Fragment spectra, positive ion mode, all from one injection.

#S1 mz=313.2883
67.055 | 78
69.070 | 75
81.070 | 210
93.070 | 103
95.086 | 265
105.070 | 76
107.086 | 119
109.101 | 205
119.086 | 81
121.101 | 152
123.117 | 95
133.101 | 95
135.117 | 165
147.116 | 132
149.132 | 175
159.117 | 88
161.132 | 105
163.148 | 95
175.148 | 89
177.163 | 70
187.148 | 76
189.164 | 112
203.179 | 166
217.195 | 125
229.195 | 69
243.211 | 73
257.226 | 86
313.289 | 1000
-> Composition C23H37+; not identified further. (p = 0.90). tR 19.1 min.
Fragment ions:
313.289 C23H37+ precursor
257.226 C19H29+ (C4H8 lost)
243.211 C18H27+ (C5H10 lost)
229.195 C17H25+ (C6H12 lost)
217.195 C16H25+ (C7H12 lost)
189.164 C14H21+
187.148 C14H19+
175.148 C13H19+
163.148 C12H19+
161.132 C12H17+
159.117 C12H15+
149.132 C11H17+
147.116 C11H15+
135.117 C10H15+
133.101 C10H13+
123.117 C9H15+
121.101 C9H13+
119.086 C9H11+
109.101 C8H13+
107.086 C8H11+
105.070 C8H9+
95.086 C7H11+
93.070 C7H9+
81.070 C6H9+
69.070 C5H9+
67.055 C5H7+

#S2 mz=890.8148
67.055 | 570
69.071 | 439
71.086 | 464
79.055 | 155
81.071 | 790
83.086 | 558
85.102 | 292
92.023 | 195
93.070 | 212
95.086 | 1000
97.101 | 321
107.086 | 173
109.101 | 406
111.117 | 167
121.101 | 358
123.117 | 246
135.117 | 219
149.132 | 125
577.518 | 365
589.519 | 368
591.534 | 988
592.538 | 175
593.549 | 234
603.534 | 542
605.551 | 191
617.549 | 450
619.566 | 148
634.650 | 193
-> Level 3: TG 53:2 | C56H104O6 | [M+NH4]+. tR 19.1 min.
Fragment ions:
634.650 C42H84NO2+
619.566 C40H75O4+
605.551 C39H73O4+
589.519 C38H69O4+
149.132 C11H17+
135.117 C10H15+
123.117 C9H15+
121.101 C9H13+
111.117 C8H15+
109.101 C8H13+
107.086 C8H11+
97.101 C7H13+
95.086 C7H11+
93.070 C7H9+
85.102 C6H13+
83.086 C6H11+
81.071 C6H9+
79.055 C6H7+
71.086 C5H11+
69.071 C5H9+
67.055 C5H7+

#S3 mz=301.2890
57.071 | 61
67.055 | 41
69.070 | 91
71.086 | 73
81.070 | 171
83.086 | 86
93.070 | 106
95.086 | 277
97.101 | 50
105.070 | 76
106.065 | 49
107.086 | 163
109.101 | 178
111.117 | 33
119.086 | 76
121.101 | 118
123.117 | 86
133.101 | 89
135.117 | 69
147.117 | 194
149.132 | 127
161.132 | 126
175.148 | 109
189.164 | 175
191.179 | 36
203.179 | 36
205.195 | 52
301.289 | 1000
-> Composition C22H37+; not identified further. (p = 0.97). tR 19.1 min.
Fragment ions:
301.289 C22H37+ precursor
205.195 C15H25+ (C7H12 lost)
203.179 C15H23+ (C7H14 lost)
191.179 C14H23+
189.164 C14H21+
175.148 C13H19+
161.132 C12H17+
149.132 C11H17+
147.117 C11H15+
135.117 C10H15+
133.101 C10H13+
123.117 C9H15+
121.101 C9H13+
119.086 C9H11+
111.117 C8H15+
109.101 C8H13+
107.086 C8H11+
105.070 C8H9+
97.101 C7H13+
95.086 C7H11+
93.070 C7H9+
83.086 C6H11+
81.070 C6H9+
71.086 C5H11+
69.070 C5H9+
67.055 C5H7+
57.071 C4H9+

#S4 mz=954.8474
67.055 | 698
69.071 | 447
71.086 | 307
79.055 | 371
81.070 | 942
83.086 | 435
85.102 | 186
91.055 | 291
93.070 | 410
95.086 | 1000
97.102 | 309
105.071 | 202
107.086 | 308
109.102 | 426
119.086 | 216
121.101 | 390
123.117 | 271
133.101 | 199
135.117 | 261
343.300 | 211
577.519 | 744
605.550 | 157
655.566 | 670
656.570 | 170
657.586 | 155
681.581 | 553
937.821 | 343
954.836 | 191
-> Lipid: TG 58:5 (C61H108O6, [M+NH4]+). tR 19.0 min.
Fragment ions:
937.821 C61H109O6+ (NH3 lost)
655.566 C43H75O4+
577.519 C37H69O4+
343.300 C24H39O+
135.117 C10H15+
133.101 C10H13+
123.117 C9H15+
121.101 C9H13+
119.086 C9H11+
109.102 C8H13+
107.086 C8H11+
105.071 C8H9+
97.102 C7H13+
95.086 C7H11+
93.070 C7H9+
91.055 C7H7+
85.102 C6H13+
83.086 C6H11+
81.070 C6H9+
79.055 C6H7+
71.086 C5H11+
69.071 C5H9+
67.055 C5H7+

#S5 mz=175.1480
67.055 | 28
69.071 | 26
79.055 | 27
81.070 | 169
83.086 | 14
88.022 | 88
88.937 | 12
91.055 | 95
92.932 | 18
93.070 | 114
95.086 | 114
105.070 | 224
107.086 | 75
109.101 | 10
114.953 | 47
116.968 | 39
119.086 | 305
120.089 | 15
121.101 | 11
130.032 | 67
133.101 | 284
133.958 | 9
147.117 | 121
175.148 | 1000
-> Composition C13H19+; not identified further. (p = 1.00). tR 19.0 min.
Fragment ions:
175.148 C13H19+ precursor
147.117 C11H15+ (C2H4 lost)
133.101 C10H13+ (C3H6 lost)
119.086 C9H11+ (C4H8 lost)
107.086 C8H11+ (C5H8 lost)
105.070 C8H9+ (C5H10 lost)
95.086 C7H11+ (C6H8 lost)
93.070 C7H9+ (C6H10 lost)
91.055 C7H7+ (C6H12 lost)
83.086 C6H11+ (C7H8 lost)
81.070 C6H9+ (C7H10 lost)
79.055 C6H7+ (C7H12 lost)
69.071 C5H9+
67.055 C5H7+
Possible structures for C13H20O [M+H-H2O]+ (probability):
2,5,5-trimethyl-1,3,6,7-tetrahydronaphthalen-2-ol, CC1(O)CC=C2C(=CCCC2(C)C)C1, p=12%
CC1=CC2=CC(O)CC(C)(C)C2CC1 (in silico), p=3%
none of these, p=85%

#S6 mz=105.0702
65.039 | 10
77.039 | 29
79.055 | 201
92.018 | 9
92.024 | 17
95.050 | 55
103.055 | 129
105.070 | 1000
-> Composition C8H9+; not identified further. (p = 1.00). tR 19.1 min.
Fragment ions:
105.070 C8H9+ precursor
79.055 C6H7+ (C2H2 lost)
77.039 C6H5+ (C2H4 lost)
65.039 C5H5+ (C3H4 lost)

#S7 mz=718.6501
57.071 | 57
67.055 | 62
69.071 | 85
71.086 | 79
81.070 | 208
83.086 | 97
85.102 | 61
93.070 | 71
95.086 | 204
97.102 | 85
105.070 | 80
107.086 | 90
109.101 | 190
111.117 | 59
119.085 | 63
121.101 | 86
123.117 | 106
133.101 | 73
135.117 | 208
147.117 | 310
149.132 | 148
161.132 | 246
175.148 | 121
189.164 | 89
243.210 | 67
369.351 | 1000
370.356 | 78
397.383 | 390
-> cholesteryl ester; CE 22:4; C49H80O2; [M+NH4]+. tR 19.2 min.
Fragment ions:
397.383 C29H49+
189.164 C14H21+
175.148 C13H19+
161.132 C12H17+
149.132 C11H17+
147.117 C11H15+
135.117 C10H15+
133.101 C10H13+
123.117 C9H15+
121.101 C9H13+
119.085 C9H11+
111.117 C8H15+
109.101 C8H13+
107.086 C8H11+
105.070 C8H9+
97.102 C7H13+
95.086 C7H11+
93.070 C7H9+
85.102 C6H13+
83.086 C6H11+
81.070 C6H9+
71.086 C5H11+
69.071 C5H9+
67.055 C5H7+
57.071 C4H9+

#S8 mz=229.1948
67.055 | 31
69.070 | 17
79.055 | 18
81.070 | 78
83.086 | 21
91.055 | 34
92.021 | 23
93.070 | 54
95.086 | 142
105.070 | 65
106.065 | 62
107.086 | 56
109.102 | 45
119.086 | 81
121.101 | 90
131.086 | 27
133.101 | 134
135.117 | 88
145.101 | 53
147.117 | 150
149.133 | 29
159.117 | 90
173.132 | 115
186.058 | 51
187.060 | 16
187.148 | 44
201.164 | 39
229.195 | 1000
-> Composition C17H25+; not identified further. (p = 0.99). tR 19.1 min.
Fragment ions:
229.195 C17H25+ precursor
201.164 C15H21+ (C2H4 lost)
187.148 C14H19+ (C3H6 lost)
173.132 C13H17+ (C4H8 lost)
159.117 C12H15+ (C5H10 lost)
149.133 C11H17+ (C6H8 lost)
147.117 C11H15+ (C6H10 lost)
145.101 C11H13+ (C6H12 lost)
135.117 C10H15+ (C7H10 lost)
133.101 C10H13+ (C7H12 lost)
131.086 C10H11+ (C7H14 lost)
121.101 C9H13+
119.086 C9H11+
109.102 C8H13+
107.086 C8H11+
105.070 C8H9+
95.086 C7H11+
93.070 C7H9+
91.055 C7H7+
83.086 C6H11+
81.070 C6H9+
79.055 C6H7+
69.070 C5H9+
67.055 C5H7+

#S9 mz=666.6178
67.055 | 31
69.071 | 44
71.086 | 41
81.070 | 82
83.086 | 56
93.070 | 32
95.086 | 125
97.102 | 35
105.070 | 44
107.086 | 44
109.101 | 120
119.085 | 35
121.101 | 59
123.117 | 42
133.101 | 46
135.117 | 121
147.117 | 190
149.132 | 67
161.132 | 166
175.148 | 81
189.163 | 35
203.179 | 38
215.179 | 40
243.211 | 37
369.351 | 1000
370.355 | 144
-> Lipid: CE 18:2 (C45H76O2, [M+NH4]+). The chain is known only by its carbons and double bonds. tR 19.1 min.
Fragment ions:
175.148 C13H19+
161.132 C12H17+
149.132 C11H17+
147.117 C11H15+
135.117 C10H15+
133.101 C10H13+
123.117 C9H15+
121.101 C9H13+
109.101 C8H13+
107.086 C8H11+
105.070 C8H9+
95.086 C7H11+
83.086 C6H11+
81.070 C6H9+
71.086 C5H11+
69.071 C5H9+

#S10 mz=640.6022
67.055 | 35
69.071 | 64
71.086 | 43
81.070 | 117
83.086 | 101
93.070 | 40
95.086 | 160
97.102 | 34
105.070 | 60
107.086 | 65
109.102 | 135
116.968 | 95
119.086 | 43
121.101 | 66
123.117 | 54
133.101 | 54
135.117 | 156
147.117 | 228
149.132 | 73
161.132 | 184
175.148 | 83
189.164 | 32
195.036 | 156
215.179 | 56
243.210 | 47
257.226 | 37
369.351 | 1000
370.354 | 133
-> cholesteryl ester; CE 16:1; C43H74O2; [M+NH4]+. tR 19.1 min.
Fragment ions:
243.210 C18H27+
175.148 C13H19+
161.132 C12H17+
149.132 C11H17+
147.117 C11H15+
135.117 C10H15+
133.101 C10H13+
123.117 C9H15+
121.101 C9H13+
119.086 C9H11+
109.102 C8H13+
107.086 C8H11+
105.070 C8H9+
95.086 C7H11+
93.070 C7H9+
83.086 C6H11+
81.070 C6H9+
71.086 C5H11+
69.071 C5H9+

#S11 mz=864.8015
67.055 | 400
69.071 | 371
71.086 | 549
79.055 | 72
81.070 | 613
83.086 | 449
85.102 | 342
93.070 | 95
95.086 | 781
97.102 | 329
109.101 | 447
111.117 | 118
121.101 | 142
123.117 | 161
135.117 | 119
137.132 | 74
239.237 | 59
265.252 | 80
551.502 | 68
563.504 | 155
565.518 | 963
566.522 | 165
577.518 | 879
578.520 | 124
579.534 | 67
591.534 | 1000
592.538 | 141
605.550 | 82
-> Lipid: TG 51:1 (C54H102O6, [M+NH4]+). tR 19.0 min.
Fragment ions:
563.504 C36H67O4+
265.252 C18H33O+
239.237 C16H31O+
137.132 C10H17+
135.117 C10H15+
123.117 C9H15+
121.101 C9H13+
111.117 C8H15+
109.101 C8H13+
97.102 C7H13+
95.086 C7H11+
93.070 C7H9+
85.102 C6H13+
83.086 C6H11+
81.070 C6H9+
79.055 C6H7+
71.086 C5H11+
69.071 C5H9+
67.055 C5H7+

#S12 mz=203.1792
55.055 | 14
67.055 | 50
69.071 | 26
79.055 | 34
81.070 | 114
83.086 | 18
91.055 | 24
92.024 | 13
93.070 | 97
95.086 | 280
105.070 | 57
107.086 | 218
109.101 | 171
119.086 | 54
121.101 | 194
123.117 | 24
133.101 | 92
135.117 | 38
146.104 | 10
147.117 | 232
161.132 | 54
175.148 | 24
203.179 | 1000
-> Composition C15H23+; not identified further. (p = 1.00). tR 19.1 min.
Fragment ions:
203.179 C15H23+ precursor
175.148 C13H19+ (C2H4 lost)
161.132 C12H17+ (C3H6 lost)
147.117 C11H15+ (C4H8 lost)
135.117 C10H15+ (C5H8 lost)
133.101 C10H13+ (C5H10 lost)
123.117 C9H15+ (C6H8 lost)
121.101 C9H13+ (C6H10 lost)
119.086 C9H11+ (C6H12 lost)
109.101 C8H13+ (C7H10 lost)
107.086 C8H11+ (C7H12 lost)
105.070 C8H9+ (C7H14 lost)
95.086 C7H11+
93.070 C7H9+
91.055 C7H7+
83.086 C6H11+
81.070 C6H9+
79.055 C6H7+
69.071 C5H9+
67.055 C5H7+
55.055 C4H7+

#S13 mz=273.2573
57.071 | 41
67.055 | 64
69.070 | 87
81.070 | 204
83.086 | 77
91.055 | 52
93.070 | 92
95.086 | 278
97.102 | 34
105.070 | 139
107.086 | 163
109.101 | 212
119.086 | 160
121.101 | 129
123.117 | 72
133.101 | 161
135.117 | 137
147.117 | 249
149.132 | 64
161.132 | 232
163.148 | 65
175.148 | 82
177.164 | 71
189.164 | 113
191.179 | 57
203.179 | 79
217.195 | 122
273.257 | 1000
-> Composition C20H33+; not identified further. (p = 1.00). tR 19.1 min.
Fragment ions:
273.257 C20H33+ precursor
203.179 C15H23+ (C5H10 lost)
191.179 C14H23+ (C6H10 lost)
189.164 C14H21+ (C6H12 lost)
177.164 C13H21+ (C7H12 lost)
175.148 C13H19+ (C7H14 lost)
163.148 C12H19+
161.132 C12H17+
149.132 C11H17+
147.117 C11H15+
135.117 C10H15+
133.101 C10H13+
123.117 C9H15+
121.101 C9H13+
119.086 C9H11+
109.101 C8H13+
107.086 C8H11+
105.070 C8H9+
97.102 C7H13+
95.086 C7H11+
93.070 C7H9+
91.055 C7H7+
83.086 C6H11+
81.070 C6H9+
69.070 C5H9+
67.055 C5H7+
57.071 C4H9+

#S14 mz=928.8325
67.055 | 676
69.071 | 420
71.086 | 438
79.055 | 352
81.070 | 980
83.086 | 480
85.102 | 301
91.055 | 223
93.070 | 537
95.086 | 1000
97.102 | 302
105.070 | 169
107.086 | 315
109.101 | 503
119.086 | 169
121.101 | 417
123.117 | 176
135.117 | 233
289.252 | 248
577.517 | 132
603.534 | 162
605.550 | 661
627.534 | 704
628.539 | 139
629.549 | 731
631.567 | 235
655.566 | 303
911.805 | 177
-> Level 3: TG 56:4 | C59H106O6 | [M+NH4]+. tR 19.0 min.
Fragment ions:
655.566 C43H75O4+
631.567 C41H75O4+
135.117 C10H15+
123.117 C9H15+
121.101 C9H13+
119.086 C9H11+
109.101 C8H13+
107.086 C8H11+
105.070 C8H9+
97.102 C7H13+
95.086 C7H11+
93.070 C7H9+
91.055 C7H7+
85.102 C6H13+
83.086 C6H11+
81.070 C6H9+
79.055 C6H7+
71.086 C5H11+
69.071 C5H9+
67.055 C5H7+

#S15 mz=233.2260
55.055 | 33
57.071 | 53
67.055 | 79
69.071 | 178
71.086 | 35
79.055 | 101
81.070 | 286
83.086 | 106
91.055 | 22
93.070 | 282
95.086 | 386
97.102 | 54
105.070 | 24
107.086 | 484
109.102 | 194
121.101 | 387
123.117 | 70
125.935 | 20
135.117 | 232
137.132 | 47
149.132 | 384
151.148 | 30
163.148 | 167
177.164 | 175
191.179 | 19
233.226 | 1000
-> Composition C17H29+; not identified further. (p = 1.00). tR 19.1 min.
Fragment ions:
233.226 C17H29+ precursor
177.164 C13H21+ (C4H8 lost)
163.148 C12H19+ (C5H10 lost)
151.148 C11H19+ (C6H10 lost)
149.132 C11H17+ (C6H12 lost)
137.132 C10H17+ (C7H12 lost)
135.117 C10H15+ (C7H14 lost)
123.117 C9H15+
121.101 C9H13+
109.102 C8H13+
107.086 C8H11+
105.070 C8H9+
97.102 C7H13+
95.086 C7H11+
93.070 C7H9+
91.055 C7H7+
83.086 C6H11+
81.070 C6H9+
79.055 C6H7+
71.086 C5H11+
69.071 C5H9+
67.055 C5H7+
57.071 C4H9+
55.055 C4H7+
Possible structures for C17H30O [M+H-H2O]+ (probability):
heptadeca-7,9,12-trien-6-ol, CCCCC=CCC=CC=CC(O)CCCCC, p=11%
C=CCCCCCC(O)C=CC=CCCCCC (in silico), p=4%
none of these, p=85%

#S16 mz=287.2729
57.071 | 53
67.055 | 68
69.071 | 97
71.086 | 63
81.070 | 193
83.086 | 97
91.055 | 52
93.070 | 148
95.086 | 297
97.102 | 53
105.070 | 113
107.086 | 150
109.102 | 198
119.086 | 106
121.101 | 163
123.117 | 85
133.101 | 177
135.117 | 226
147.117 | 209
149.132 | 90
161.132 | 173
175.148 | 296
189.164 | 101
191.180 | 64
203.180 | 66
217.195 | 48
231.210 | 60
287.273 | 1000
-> Composition C21H35+; not identified further. (p = 0.99). tR 19.1 min.
Fragment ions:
287.273 C21H35+ precursor
217.195 C16H25+ (C5H10 lost)
203.180 C15H23+ (C6H12 lost)
191.180 C14H23+ (C7H12 lost)
189.164 C14H21+ (C7H14 lost)
175.148 C13H19+
161.132 C12H17+
149.132 C11H17+
147.117 C11H15+
135.117 C10H15+
133.101 C10H13+
123.117 C9H15+
121.101 C9H13+
119.086 C9H11+
109.102 C8H13+
107.086 C8H11+
105.070 C8H9+
97.102 C7H13+
95.086 C7H11+
93.070 C7H9+
91.055 C7H7+
83.086 C6H11+
81.070 C6H9+
71.086 C5H11+
69.071 C5H9+
67.055 C5H7+
57.071 C4H9+

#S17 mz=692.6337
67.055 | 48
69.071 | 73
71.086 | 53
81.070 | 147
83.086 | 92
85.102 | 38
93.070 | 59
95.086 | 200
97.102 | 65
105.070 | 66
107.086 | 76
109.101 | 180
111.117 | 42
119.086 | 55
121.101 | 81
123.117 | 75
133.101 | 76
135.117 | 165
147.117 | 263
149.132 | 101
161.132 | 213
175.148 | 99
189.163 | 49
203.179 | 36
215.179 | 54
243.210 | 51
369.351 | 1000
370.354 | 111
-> Lipid: CE 20:3 (C47H78O2, [M+NH4]+). The chain is known only by its carbons and double bonds. tR 19.1 min.
Fragment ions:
215.179 C16H23+
189.163 C14H21+
175.148 C13H19+
161.132 C12H17+
149.132 C11H17+
147.117 C11H15+
135.117 C10H15+
133.101 C10H13+
123.117 C9H15+
121.101 C9H13+
119.086 C9H11+
111.117 C8H15+
109.101 C8H13+
107.086 C8H11+
105.070 C8H9+
97.102 C7H13+
95.086 C7H11+
93.070 C7H9+
83.086 C6H11+
81.070 C6H9+
71.086 C5H11+
69.071 C5H9+
67.055 C5H7+

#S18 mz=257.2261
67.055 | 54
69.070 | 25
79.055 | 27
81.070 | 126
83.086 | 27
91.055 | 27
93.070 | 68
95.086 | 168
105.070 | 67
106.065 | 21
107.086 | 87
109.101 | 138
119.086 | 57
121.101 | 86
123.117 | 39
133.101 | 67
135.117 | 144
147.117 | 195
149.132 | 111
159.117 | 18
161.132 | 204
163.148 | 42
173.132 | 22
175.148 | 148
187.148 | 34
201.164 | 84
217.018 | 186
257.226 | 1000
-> Composition C19H29+; not identified further. (p = 0.99). tR 19.0 min.
Fragment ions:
257.226 C19H29+ precursor
201.164 C15H21+ (C4H8 lost)
187.148 C14H19+ (C5H10 lost)
175.148 C13H19+ (C6H10 lost)
173.132 C13H17+ (C6H12 lost)
163.148 C12H19+ (C7H10 lost)
161.132 C12H17+ (C7H12 lost)
159.117 C12H15+ (C7H14 lost)
149.132 C11H17+
147.117 C11H15+
135.117 C10H15+
133.101 C10H13+
123.117 C9H15+
121.101 C9H13+
119.086 C9H11+
109.101 C8H13+
107.086 C8H11+
105.070 C8H9+
95.086 C7H11+
93.070 C7H9+
91.055 C7H7+
83.086 C6H11+
81.070 C6H9+
79.055 C6H7+
69.070 C5H9+
67.055 C5H7+
Possible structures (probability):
Androstane-3,17-diol, CC12CCC3C(CCC4CC(O)CCC43C)C1CCC2O as [M+H-2H2O]+, p=27%
Androstenol, CC12C=CCC1C1CCC3CC(O)CCC3(C)C1CC2 as [M+H-H2O]+, p=16%
CC12CCCC=C1CCC1C2CCC2(C)C(O)CCC12 as [M+H-H2O]+, p=5%
CC12CCCC1C1CCC3CC(O)CCC3(C)C1CC2O as [M+H-2H2O]+, p=4%
CC12CCCC1=C1CCC3=CCCCC3(C)C1CC2 as [M+H]+, p=4%
none of these, p=44%

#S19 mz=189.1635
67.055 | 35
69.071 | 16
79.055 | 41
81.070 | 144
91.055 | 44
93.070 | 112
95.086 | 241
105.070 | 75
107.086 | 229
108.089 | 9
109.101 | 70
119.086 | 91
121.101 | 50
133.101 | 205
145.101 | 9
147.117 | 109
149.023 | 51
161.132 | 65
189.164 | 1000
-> Composition C14H21+; not identified further. (p = 1.00). tR 19.1 min.
Fragment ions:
189.164 C14H21+ precursor
161.132 C12H17+ (C2H4 lost)
147.117 C11H15+ (C3H6 lost)
133.101 C10H13+ (C4H8 lost)
121.101 C9H13+ (C5H8 lost)
119.086 C9H11+ (C5H10 lost)
109.101 C8H13+ (C6H8 lost)
107.086 C8H11+ (C6H10 lost)
105.070 C8H9+ (C6H12 lost)
95.086 C7H11+ (C7H10 lost)
93.070 C7H9+ (C7H12 lost)
91.055 C7H7+ (C7H14 lost)
81.070 C6H9+
79.055 C6H7+
69.071 C5H9+
67.055 C5H7+

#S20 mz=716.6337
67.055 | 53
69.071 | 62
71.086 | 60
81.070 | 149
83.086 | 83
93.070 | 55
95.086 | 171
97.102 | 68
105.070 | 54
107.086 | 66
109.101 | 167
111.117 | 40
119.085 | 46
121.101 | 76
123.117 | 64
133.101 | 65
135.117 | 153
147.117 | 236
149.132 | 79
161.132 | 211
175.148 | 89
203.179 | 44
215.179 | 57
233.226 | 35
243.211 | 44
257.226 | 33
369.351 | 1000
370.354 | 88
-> Fragments are those of a cholesteryl ester. Mass fits CE 22:5, C49H78O2, as [M+NH4]+. tR 19.0 min.
Fragment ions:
243.211 C18H27+
215.179 C16H23+
203.179 C15H23+
175.148 C13H19+
161.132 C12H17+
149.132 C11H17+
147.117 C11H15+
135.117 C10H15+
133.101 C10H13+
123.117 C9H15+
121.101 C9H13+
119.085 C9H11+
109.101 C8H13+
107.086 C8H11+
105.070 C8H9+
97.102 C7H13+
95.086 C7H11+
93.070 C7H9+
83.086 C6H11+
81.070 C6H9+
71.086 C5H11+
69.071 C5H9+
67.055 C5H7+

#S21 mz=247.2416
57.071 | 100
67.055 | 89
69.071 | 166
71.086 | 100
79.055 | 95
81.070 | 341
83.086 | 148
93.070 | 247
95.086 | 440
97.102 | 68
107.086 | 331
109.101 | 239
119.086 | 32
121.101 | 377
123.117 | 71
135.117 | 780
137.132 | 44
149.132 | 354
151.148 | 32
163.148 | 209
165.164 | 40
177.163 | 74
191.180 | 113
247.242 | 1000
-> Composition C18H31+; not identified further. (p = 1.00). tR 19.1 min.
Fragment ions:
247.242 C18H31+ precursor
191.180 C14H23+ (C4H8 lost)
177.163 C13H21+ (C5H10 lost)
165.164 C12H21+ (C6H10 lost)
163.148 C12H19+ (C6H12 lost)
151.148 C11H19+ (C7H12 lost)
149.132 C11H17+ (C7H14 lost)
137.132 C10H17+
135.117 C10H15+
123.117 C9H15+
121.101 C9H13+
119.086 C9H11+
109.101 C8H13+
107.086 C8H11+
97.102 C7H13+
95.086 C7H11+
93.070 C7H9+
83.086 C6H11+
81.070 C6H9+
79.055 C6H7+
71.086 C5H11+
69.071 C5H9+
67.055 C5H7+
57.071 C4H9+

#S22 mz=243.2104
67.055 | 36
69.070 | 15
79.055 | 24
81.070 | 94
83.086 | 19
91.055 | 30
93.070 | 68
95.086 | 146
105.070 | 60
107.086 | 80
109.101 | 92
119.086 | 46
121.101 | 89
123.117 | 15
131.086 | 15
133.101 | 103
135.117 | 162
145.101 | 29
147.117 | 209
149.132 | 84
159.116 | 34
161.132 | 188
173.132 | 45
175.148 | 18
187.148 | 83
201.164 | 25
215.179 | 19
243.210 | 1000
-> Composition C18H27+; not identified further. (p = 1.00). tR 19.1 min.
Fragment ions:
243.210 C18H27+ precursor
201.164 C15H21+ (C3H6 lost)
187.148 C14H19+ (C4H8 lost)
175.148 C13H19+ (C5H8 lost)
173.132 C13H17+ (C5H10 lost)
161.132 C12H17+ (C6H10 lost)
159.116 C12H15+ (C6H12 lost)
149.132 C11H17+ (C7H10 lost)
147.117 C11H15+ (C7H12 lost)
145.101 C11H13+ (C7H14 lost)
135.117 C10H15+
133.101 C10H13+
131.086 C10H11+
123.117 C9H15+
121.101 C9H13+
119.086 C9H11+
109.101 C8H13+
107.086 C8H11+
105.070 C8H9+
95.086 C7H11+
93.070 C7H9+
91.055 C7H7+
83.086 C6H11+
81.070 C6H9+
79.055 C6H7+
69.070 C5H9+
67.055 C5H7+

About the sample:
Organism: Homo sapiens
Mass spectrometer: Q-Exactive MS
Study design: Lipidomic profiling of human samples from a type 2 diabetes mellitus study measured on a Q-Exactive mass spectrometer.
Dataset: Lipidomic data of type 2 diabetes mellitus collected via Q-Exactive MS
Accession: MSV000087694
